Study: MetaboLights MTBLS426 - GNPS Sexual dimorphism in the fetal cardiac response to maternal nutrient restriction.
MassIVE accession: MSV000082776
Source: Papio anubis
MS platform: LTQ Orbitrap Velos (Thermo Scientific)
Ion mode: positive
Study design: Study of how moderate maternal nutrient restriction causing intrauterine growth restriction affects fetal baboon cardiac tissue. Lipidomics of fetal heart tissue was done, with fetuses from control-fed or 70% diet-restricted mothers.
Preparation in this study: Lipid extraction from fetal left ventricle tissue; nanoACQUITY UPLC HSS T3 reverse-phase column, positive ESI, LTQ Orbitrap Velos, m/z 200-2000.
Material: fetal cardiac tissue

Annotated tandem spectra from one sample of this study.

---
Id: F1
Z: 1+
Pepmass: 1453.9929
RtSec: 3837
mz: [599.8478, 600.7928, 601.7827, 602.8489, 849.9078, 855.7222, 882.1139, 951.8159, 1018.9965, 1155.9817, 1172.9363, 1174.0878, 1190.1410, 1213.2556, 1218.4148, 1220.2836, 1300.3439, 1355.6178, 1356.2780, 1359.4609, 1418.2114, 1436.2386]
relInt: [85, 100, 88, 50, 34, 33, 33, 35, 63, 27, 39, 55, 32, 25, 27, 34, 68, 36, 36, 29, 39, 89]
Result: Unknown.

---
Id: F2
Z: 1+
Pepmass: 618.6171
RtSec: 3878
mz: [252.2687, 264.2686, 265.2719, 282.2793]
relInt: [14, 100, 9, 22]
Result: Cer 18:1;O2/23:0, C41H81NO3, [M+H-H2O]+; ceramide by its class-specific fragments.
Annotated peaks: 282.2793: C18H36NO+ | 264.2686: C18H34N+ | 252.2687: C17H34N+

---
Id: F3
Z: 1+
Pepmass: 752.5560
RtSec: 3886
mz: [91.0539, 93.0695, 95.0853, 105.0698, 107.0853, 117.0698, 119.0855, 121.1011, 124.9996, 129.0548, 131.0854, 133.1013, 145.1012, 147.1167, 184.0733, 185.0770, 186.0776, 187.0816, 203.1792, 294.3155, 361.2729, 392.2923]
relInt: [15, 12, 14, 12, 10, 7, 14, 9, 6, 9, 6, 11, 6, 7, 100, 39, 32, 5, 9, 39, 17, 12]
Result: Ion formula C43H79NO7P+; adduct and structure open. Class: Glycerophospholipids. Estimated probability 0.99.
Annotated peaks: 361.2729: C23H37O3+ | 294.3155: C20H40N+ | 203.1792: C15H23+ | 184.0733: C5H15NO4P+ | 147.1167: C11H15+ | 145.1012: C11H13+ | 133.1013: C10H13+ | 131.0854: C10H11+ | 129.0548: C6H9O3+ | 124.9996: C2H6O4P+ | 121.1011: C9H13+ | 119.0855: C9H11+ | 117.0698: C9H9+ | 107.0853: C8H11+ | 105.0698: C8H9+ | 95.0853: C7H11+ | 93.0695: C7H9+ | 91.0539: C7H7+

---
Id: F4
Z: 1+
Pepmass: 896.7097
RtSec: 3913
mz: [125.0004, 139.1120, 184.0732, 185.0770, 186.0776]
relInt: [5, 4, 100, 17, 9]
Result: Lipid: PC 44:3 (C52H98NO8P, [M+H]+).
Annotated peaks: 184.0732: C5H15NO4P+ | 139.1120: C9H15O+ | 125.0004: C2H6O4P+

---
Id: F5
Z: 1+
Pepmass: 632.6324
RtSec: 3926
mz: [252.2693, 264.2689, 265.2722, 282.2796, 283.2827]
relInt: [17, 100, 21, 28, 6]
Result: Lipid: Cer 18:1;O2/24:0 (C42H83NO3, [M+H-H2O]+).
Annotated peaks: 282.2796: C18H36NO+ | 264.2689: C18H34N+ | 252.2693: C17H34N+

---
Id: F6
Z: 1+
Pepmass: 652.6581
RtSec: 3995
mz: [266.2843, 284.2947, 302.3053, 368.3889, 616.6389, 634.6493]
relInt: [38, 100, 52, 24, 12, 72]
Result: Ion C42H86NO3+, likely [M+H]+ of C42H85NO3; structure open. Class: Sphingolipids. Estimated probability 0.98.
Annotated peaks: 634.6493: C42H84NO2+ (H2O lost) | 616.6389: C42H82NO+ (2 H2O lost) | 368.3889: C24H50NO+ | 302.3053: C18H40NO2+ | 284.2947: C18H38NO+ | 266.2843: C18H36N+

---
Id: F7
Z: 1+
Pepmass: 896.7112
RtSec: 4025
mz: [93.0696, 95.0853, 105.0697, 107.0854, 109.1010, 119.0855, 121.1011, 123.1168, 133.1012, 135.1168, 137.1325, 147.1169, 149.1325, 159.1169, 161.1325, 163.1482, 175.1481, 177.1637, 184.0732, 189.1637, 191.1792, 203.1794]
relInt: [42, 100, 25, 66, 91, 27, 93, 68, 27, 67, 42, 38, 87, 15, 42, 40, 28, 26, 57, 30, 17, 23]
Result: [M+H]+ of PC 44:3, C52H98NO8P (rule-based lipid annotation).
Annotated peaks: 203.1794: C15H23+ | 191.1792: C14H23+ | 189.1637: C14H21+ | 184.0732: C5H15NO4P+ | 177.1637: C13H21+ | 175.1481: C13H19+ | 163.1482: C12H19+ | 161.1325: C12H17+ | 159.1169: C12H15+ | 149.1325: C11H17+ | 147.1169: C11H15+ | 137.1325: C10H17+ | 135.1168: C10H15+ | 133.1012: C10H13+ | 123.1168: C9H15+ | 121.1011: C9H13+ | 119.0855: C9H11+ | 109.1010: C8H13+ | 107.0854: C8H11+ | 105.0697: C8H9+ | 95.0853: C7H11+ | 93.0696: C7H9+

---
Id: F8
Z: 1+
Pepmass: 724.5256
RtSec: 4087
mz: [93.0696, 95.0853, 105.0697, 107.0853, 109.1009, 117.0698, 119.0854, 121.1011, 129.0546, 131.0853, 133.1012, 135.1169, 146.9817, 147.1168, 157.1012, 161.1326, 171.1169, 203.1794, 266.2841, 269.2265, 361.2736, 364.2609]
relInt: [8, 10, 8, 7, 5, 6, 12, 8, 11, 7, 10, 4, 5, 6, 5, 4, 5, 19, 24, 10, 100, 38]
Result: Ion formula C41H75NO7P+; adduct and structure open. Class: Glycerophospholipids. Estimated probability 1.00.
Annotated peaks: 364.2609: C18H39NO4P+ | 361.2736: C23H37O3+ | 269.2265: C20H29+ | 266.2841: C18H36N+ | 203.1794: C15H23+ | 171.1169: C13H15+ | 161.1326: C12H17+ | 157.1012: C12H13+ | 147.1168: C11H15+ | 135.1169: C10H15+ | 133.1012: C10H13+ | 131.0853: C10H11+ | 129.0546: C6H9O3+ | 121.1011: C9H13+ | 119.0854: C9H11+ | 117.0698: C9H9+ | 109.1009: C8H13+ | 107.0853: C8H11+ | 105.0697: C8H9+ | 95.0853: C7H11+ | 93.0696: C7H9+

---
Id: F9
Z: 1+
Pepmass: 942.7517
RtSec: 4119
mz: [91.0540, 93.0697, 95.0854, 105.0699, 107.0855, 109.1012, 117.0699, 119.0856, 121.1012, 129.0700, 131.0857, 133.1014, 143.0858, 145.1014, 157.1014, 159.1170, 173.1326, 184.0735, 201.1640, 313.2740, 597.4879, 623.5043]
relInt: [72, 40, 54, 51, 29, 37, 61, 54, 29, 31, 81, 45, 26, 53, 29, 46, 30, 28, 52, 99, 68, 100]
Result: triacylglycerol; TG 58:11; C61H96O6; [M+NH4]+. Sum composition; the individual chains are not resolved.
Annotated peaks: 623.5043: C41H67O4+ | 597.4879: C39H65O4+ | 313.2740: C19H37O3+ | 201.1640: C15H21+ | 173.1326: C13H17+ | 159.1170: C12H15+ | 157.1014: C12H13+ | 145.1014: C11H13+ | 143.0858: C11H11+ | 133.1014: C10H13+ | 131.0857: C10H11+ | 129.0700: C10H9+ | 121.1012: C9H13+ | 119.0856: C9H11+ | 117.0699: C9H9+ | 109.1012: C8H13+ | 107.0855: C8H11+ | 105.0699: C8H9+ | 95.0854: C7H11+ | 93.0697: C7H9+ | 91.0540: C7H7+

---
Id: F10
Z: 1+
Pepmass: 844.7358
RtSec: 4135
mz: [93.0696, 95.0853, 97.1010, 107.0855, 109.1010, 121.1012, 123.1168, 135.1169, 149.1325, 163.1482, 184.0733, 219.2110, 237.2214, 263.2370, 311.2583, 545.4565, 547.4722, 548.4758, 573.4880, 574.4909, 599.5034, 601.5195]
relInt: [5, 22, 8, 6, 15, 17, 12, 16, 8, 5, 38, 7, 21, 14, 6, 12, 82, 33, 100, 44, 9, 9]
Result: Lipid: TG 50:4 (C53H94O6, [M+NH4]+).
Annotated peaks: 601.5195: C39H69O4+ | 599.5034: C39H67O4+ | 573.4880: C37H65O4+ | 547.4722: C35H63O4+ | 545.4565: C35H61O4+ | 311.2583: C19H35O3+ | 263.2370: C18H31O+ | 237.2214: C16H29O+ | 219.2110: C16H27+ | 163.1482: C12H19+ | 149.1325: C11H17+ | 135.1169: C10H15+ | 123.1168: C9H15+ | 121.1012: C9H13+ | 109.1010: C8H13+ | 107.0855: C8H11+ | 97.1010: C7H13+ | 95.0853: C7H11+ | 93.0696: C7H9+

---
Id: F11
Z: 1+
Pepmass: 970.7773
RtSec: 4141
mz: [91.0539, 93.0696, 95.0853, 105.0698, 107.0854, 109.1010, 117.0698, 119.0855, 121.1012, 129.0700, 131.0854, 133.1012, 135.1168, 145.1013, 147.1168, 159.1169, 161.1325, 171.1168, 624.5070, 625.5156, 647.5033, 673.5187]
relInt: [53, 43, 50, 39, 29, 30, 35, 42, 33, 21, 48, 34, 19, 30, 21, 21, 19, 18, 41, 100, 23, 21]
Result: Ion formula probably C63H104NO6+.
Annotated peaks: 673.5187: C45H69O4+ | 647.5033: C43H67O4+ | 625.5156: C41H69O4+ | 624.5070: C41H68O4+• | 171.1168: C13H15+ | 161.1325: C12H17+ | 159.1169: C12H15+ | 147.1168: C11H15+ | 145.1013: C11H13+ | 135.1168: C10H15+ | 133.1012: C10H13+ | 131.0854: C10H11+ | 129.0700: C10H9+ | 121.1012: C9H13+ | 119.0855: C9H11+ | 117.0698: C9H9+ | 109.1010: C8H13+ | 107.0854: C8H11+ | 105.0698: C8H9+ | 95.0853: C7H11+ | 93.0696: C7H9+ | 91.0539: C7H7+

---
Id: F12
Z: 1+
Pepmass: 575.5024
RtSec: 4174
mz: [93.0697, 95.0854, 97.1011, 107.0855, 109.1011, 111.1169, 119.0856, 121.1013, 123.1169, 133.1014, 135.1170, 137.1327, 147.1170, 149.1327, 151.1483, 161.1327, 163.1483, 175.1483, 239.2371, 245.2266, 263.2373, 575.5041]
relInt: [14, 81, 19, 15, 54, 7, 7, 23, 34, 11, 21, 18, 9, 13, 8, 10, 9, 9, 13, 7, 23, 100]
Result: Ion C37H67O4+, likely [M+H-H2O]+ of C37H68O5; structure open. Class: Glycerolipids. Estimated probability 0.95.
Annotated peaks: 575.5041: C37H67O4+ (precursor) | 263.2373: C18H31O+ | 245.2266: C18H29+ | 239.2371: C16H31O+ | 175.1483: C13H19+ | 163.1483: C12H19+ | 161.1327: C12H17+ | 151.1483: C11H19+ | 149.1327: C11H17+ | 147.1170: C11H15+ | 137.1327: C10H17+ | 135.1170: C10H15+ | 133.1014: C10H13+ | 123.1169: C9H15+ | 121.1013: C9H13+ | 119.0856: C9H11+ | 111.1169: C8H15+ | 109.1011: C8H13+ | 107.0855: C8H11+ | 97.1011: C7H13+ | 95.0854: C7H11+ | 93.0697: C7H9+

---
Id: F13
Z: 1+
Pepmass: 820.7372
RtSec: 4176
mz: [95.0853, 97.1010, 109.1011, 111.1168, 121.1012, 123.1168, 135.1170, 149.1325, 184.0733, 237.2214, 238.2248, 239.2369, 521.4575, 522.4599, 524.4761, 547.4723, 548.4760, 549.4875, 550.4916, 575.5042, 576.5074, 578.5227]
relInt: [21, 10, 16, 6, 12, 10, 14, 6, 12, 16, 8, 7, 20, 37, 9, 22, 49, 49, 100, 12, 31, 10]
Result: Level 3: TG 48:2 | C51H94O6 | [M+NH4]+.
Annotated peaks: 576.5074: C37H68O4+• | 575.5042: C37H67O4+ | 549.4875: C35H65O4+ | 547.4723: C35H63O4+ | 521.4575: C33H61O4+ | 239.2369: C16H31O+ | 237.2214: C16H29O+ | 149.1325: C11H17+ | 135.1170: C10H15+ | 123.1168: C9H15+ | 121.1012: C9H13+ | 111.1168: C8H15+ | 109.1011: C8H13+ | 97.1010: C7H13+ | 95.0853: C7H11+

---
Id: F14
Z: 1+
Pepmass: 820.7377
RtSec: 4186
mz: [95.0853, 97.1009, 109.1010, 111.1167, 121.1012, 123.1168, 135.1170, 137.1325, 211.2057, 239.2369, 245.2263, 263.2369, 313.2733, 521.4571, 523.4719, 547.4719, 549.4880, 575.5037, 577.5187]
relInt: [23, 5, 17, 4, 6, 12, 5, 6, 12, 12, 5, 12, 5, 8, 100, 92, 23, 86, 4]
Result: [M+NH4]+ of TG 48:2, C51H94O6 (rule-based lipid annotation).
Annotated peaks: 577.5187: C37H69O4+ | 575.5037: C37H67O4+ | 549.4880: C35H65O4+ | 547.4719: C35H63O4+ | 523.4719: C33H63O4+ | 521.4571: C33H61O4+ | 313.2733: C19H37O3+ | 263.2369: C18H31O+ | 245.2263: C18H29+ | 239.2369: C16H31O+ | 211.2057: C14H27O+ | 137.1325: C10H17+ | 135.1170: C10H15+ | 123.1168: C9H15+ | 121.1012: C9H13+ | 111.1167: C8H15+ | 109.1010: C8H13+ | 97.1009: C7H13+ | 95.0853: C7H11+

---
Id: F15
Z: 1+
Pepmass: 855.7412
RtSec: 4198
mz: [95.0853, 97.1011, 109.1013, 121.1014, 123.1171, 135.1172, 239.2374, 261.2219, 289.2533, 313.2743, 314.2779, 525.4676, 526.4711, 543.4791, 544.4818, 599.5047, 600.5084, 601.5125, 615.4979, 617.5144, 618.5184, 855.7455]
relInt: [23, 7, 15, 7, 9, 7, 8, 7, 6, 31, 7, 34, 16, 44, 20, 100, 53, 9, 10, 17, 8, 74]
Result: Ion C55H99O6+, likely [M+H]+ of C55H98O6; structure open. Estimated probability 0.91.
Annotated peaks: 855.7455: C55H99O6+ (precursor) | 617.5144: C39H69O5+ | 615.4979: C39H67O5+ | 600.5084: C39H68O4+• | 599.5047: C39H67O4+ | 543.4791: C36H63O3+ | 525.4676: C36H61O2+ | 313.2743: C19H37O3+ | 289.2533: C20H33O+ | 261.2219: C18H29O+ | 239.2374: C16H31O+ | 135.1172: C10H15+ | 123.1171: C9H15+ | 121.1014: C9H13+ | 109.1013: C8H13+ | 97.1011: C7H13+ | 95.0853: C7H11+

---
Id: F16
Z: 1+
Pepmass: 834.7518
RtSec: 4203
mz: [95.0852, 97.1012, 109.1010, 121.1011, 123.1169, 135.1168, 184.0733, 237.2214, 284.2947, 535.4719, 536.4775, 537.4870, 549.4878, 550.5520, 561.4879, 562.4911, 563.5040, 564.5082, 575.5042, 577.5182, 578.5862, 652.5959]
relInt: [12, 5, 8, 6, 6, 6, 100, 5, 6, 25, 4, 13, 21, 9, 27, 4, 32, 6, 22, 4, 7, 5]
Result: Lipid: TG 49:2 (C52H96O6, [M+NH4]+).
Annotated peaks: 578.5862: C38H76NO2+ | 577.5182: C37H69O4+ | 575.5042: C37H67O4+ | 563.5040: C36H67O4+ | 561.4879: C36H65O4+ | 550.5520: C36H72NO2+ | 549.4878: C35H65O4+ | 537.4870: C34H65O4+ | 535.4719: C34H63O4+ | 284.2947: C18H38NO+ | 237.2214: C16H29O+ | 135.1168: C10H15+ | 123.1169: C9H15+ | 121.1011: C9H13+ | 109.1010: C8H13+ | 97.1012: C7H13+ | 95.0852: C7H11+

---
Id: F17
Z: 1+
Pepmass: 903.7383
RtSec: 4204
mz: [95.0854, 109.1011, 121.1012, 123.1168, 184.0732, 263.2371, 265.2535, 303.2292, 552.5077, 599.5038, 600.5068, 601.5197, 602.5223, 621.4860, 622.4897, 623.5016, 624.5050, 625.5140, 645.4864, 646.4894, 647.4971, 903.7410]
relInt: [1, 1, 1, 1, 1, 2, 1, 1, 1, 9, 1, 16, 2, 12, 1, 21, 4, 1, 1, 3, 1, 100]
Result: Ion C57H100NaO6+, likely [M+Na]+ of C57H100O6; structure open. Class: Glycerolipids. Estimated probability 0.93.
Annotated peaks: 903.7410: C57H100NaO6+ (precursor) | 647.4971: C41H68NaO4+ | 646.4894: C41H67NaO4+• | 645.4864: C41H66NaO4+ | 625.5140: C39H70NaO4+ | 303.2292: C18H32NaO2+ | 265.2535: C18H33O+ | 263.2371: C18H31O+ | 123.1168: C9H15+ | 121.1012: C9H13+ | 109.1011: C8H13+ | 95.0854: C7H11+

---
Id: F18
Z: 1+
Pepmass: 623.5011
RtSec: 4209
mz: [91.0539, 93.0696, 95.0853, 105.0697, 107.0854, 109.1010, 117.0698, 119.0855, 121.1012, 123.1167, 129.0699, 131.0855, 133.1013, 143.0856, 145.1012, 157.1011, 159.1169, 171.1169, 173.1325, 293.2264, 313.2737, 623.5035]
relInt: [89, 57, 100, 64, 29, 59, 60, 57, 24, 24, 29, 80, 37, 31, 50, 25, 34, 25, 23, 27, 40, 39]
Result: Ion formula C41H67O4+; adduct and structure open. Class: Glycerolipids. Estimated probability 0.98.
Annotated peaks: 623.5035: C41H67O4+ (precursor) | 313.2737: C19H37O3+ | 293.2264: C22H29+ | 173.1325: C13H17+ | 171.1169: C13H15+ | 159.1169: C12H15+ | 157.1011: C12H13+ | 145.1012: C11H13+ | 143.0856: C11H11+ | 133.1013: C10H13+ | 131.0855: C10H11+ | 129.0699: C10H9+ | 123.1167: C9H15+ | 121.1012: C9H13+ | 119.0855: C9H11+ | 117.0698: C9H9+ | 109.1010: C8H13+ | 107.0854: C8H11+ | 105.0697: C8H9+ | 95.0853: C7H11+ | 93.0696: C7H9+ | 91.0539: C7H7+

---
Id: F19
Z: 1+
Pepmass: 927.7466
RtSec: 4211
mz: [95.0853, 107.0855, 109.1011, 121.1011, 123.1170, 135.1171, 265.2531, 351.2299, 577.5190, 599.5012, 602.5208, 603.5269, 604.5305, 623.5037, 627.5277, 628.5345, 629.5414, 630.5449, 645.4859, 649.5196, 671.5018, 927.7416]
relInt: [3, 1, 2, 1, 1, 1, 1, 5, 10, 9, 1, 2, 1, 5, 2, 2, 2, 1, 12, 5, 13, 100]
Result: Ion formula probably C59H100NaO6+.
Annotated peaks: 927.7416: C59H100NaO6+ (precursor) | 671.5018: C43H68NaO4+ | 265.2531: C18H33O+ | 135.1171: C10H15+ | 123.1170: C9H15+ | 121.1011: C9H13+ | 109.1011: C8H13+ | 107.0855: C8H11+ | 95.0853: C7H11+

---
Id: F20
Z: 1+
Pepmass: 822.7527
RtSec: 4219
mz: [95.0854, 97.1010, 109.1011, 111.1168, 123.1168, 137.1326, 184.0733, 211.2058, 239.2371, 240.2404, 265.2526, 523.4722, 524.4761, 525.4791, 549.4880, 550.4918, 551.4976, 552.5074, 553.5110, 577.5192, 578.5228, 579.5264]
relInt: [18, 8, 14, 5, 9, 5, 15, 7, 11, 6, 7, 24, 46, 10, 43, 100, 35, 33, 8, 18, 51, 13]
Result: Lipid: TG 48:1 (C51H96O6, [M+NH4]+).
Annotated peaks: 577.5192: C37H69O4+ | 549.4880: C35H65O4+ | 523.4722: C33H63O4+ | 265.2526: C18H33O+ | 239.2371: C16H31O+ | 211.2058: C14H27O+ | 137.1326: C10H17+ | 123.1168: C9H15+ | 111.1168: C8H15+ | 109.1011: C8H13+ | 97.1010: C7H13+ | 95.0854: C7H11+

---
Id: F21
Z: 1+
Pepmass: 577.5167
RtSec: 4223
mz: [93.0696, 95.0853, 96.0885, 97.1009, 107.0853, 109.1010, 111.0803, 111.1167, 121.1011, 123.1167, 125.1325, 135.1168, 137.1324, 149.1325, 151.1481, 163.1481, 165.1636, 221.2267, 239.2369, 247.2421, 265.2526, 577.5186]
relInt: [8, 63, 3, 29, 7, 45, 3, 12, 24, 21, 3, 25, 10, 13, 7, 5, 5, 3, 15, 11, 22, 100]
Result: Ion formula C37H69O4+; adduct and structure open. Class: Glycerolipids. Estimated probability 1.00.
Annotated peaks: 577.5186: C37H69O4+ (precursor) | 265.2526: C18H33O+ | 247.2421: C18H31+ | 239.2369: C16H31O+ | 221.2267: C16H29+ | 165.1636: C12H21+ | 163.1481: C12H19+ | 151.1481: C11H19+ | 149.1325: C11H17+ | 137.1324: C10H17+ | 135.1168: C10H15+ | 125.1325: C9H17+ | 123.1167: C9H15+ | 121.1011: C9H13+ | 111.1167: C8H15+ | 111.0803: C7H11O+ | 109.1010: C8H13+ | 107.0853: C8H11+ | 97.1009: C7H13+ | 95.0853: C7H11+ | 93.0696: C7H9+

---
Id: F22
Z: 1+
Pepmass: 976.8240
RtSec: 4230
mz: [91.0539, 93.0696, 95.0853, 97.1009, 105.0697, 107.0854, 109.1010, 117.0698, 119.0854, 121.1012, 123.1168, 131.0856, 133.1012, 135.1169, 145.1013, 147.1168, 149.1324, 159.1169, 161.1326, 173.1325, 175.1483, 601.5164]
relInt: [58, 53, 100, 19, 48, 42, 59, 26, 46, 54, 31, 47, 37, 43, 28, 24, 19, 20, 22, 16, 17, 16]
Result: Ion C63H110NO6+, likely [M+NH4]+ of C63H106O6; structure open. Class: Glycerolipids. Estimated probability 0.92.
Annotated peaks: 601.5164: C39H69O4+ | 175.1483: C13H19+ | 173.1325: C13H17+ | 161.1326: C12H17+ | 159.1169: C12H15+ | 149.1324: C11H17+ | 147.1168: C11H15+ | 145.1013: C11H13+ | 135.1169: C10H15+ | 133.1012: C10H13+ | 131.0856: C10H11+ | 123.1168: C9H15+ | 121.1012: C9H13+ | 119.0854: C9H11+ | 117.0698: C9H9+ | 109.1010: C8H13+ | 107.0854: C8H11+ | 105.0697: C8H9+ | 97.1009: C7H13+ | 95.0853: C7H11+ | 93.0696: C7H9+ | 91.0539: C7H7+

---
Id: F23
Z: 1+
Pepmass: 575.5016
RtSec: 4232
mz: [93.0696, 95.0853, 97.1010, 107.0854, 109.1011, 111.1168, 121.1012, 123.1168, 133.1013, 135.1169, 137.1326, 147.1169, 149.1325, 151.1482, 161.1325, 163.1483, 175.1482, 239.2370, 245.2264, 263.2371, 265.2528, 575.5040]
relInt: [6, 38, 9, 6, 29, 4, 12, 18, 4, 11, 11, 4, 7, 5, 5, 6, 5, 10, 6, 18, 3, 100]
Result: Ion C37H67O4+, likely [M+H-H2O]+ of C37H68O5; structure open. Class: Glycerolipids. Estimated probability 0.95.
Annotated peaks: 575.5040: C37H67O4+ (precursor) | 265.2528: C18H33O+ | 263.2371: C18H31O+ | 245.2264: C18H29+ | 239.2370: C16H31O+ | 175.1482: C13H19+ | 163.1483: C12H19+ | 161.1325: C12H17+ | 151.1482: C11H19+ | 149.1325: C11H17+ | 147.1169: C11H15+ | 137.1326: C10H17+ | 135.1169: C10H15+ | 133.1013: C10H13+ | 123.1168: C9H15+ | 121.1012: C9H13+ | 111.1168: C8H15+ | 109.1011: C8H13+ | 107.0854: C8H11+ | 97.1010: C7H13+ | 95.0853: C7H11+ | 93.0696: C7H9+

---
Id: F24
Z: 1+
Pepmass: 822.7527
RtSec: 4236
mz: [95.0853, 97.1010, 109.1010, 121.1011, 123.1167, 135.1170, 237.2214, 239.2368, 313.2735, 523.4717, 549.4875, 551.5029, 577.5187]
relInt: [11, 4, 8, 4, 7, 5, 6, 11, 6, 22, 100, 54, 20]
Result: [M+NH4]+ of TG 48:1, C51H96O6 (rule-based lipid annotation).
Annotated peaks: 577.5187: C37H69O4+ | 551.5029: C35H67O4+ | 549.4875: C35H65O4+ | 523.4717: C33H63O4+ | 313.2735: C19H37O3+ | 239.2368: C16H31O+ | 237.2214: C16H29O+ | 135.1170: C10H15+ | 123.1167: C9H15+ | 121.1011: C9H13+ | 109.1010: C8H13+ | 97.1010: C7H13+ | 95.0853: C7H11+

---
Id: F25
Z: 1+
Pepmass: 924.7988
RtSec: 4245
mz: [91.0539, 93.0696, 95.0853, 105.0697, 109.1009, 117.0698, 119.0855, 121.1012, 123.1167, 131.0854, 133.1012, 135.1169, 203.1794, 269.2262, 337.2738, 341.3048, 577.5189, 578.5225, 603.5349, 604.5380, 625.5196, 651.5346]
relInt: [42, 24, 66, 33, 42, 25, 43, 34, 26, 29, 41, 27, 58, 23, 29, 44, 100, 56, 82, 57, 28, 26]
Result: triacylglycerol; TG 56:6; C59H102O6; [M+NH4]+.
Annotated peaks: 651.5346: C43H71O4+ | 625.5196: C41H69O4+ | 603.5349: C39H71O4+ | 577.5189: C37H69O4+ | 341.3048: C21H41O3+ | 337.2738: C21H37O3+ | 269.2262: C20H29+ | 203.1794: C15H23+ | 135.1169: C10H15+ | 133.1012: C10H13+ | 131.0854: C10H11+ | 123.1167: C9H15+ | 121.1012: C9H13+ | 119.0855: C9H11+ | 117.0698: C9H9+ | 109.1009: C8H13+ | 105.0697: C8H9+ | 95.0853: C7H11+ | 93.0696: C7H9+ | 91.0539: C7H7+
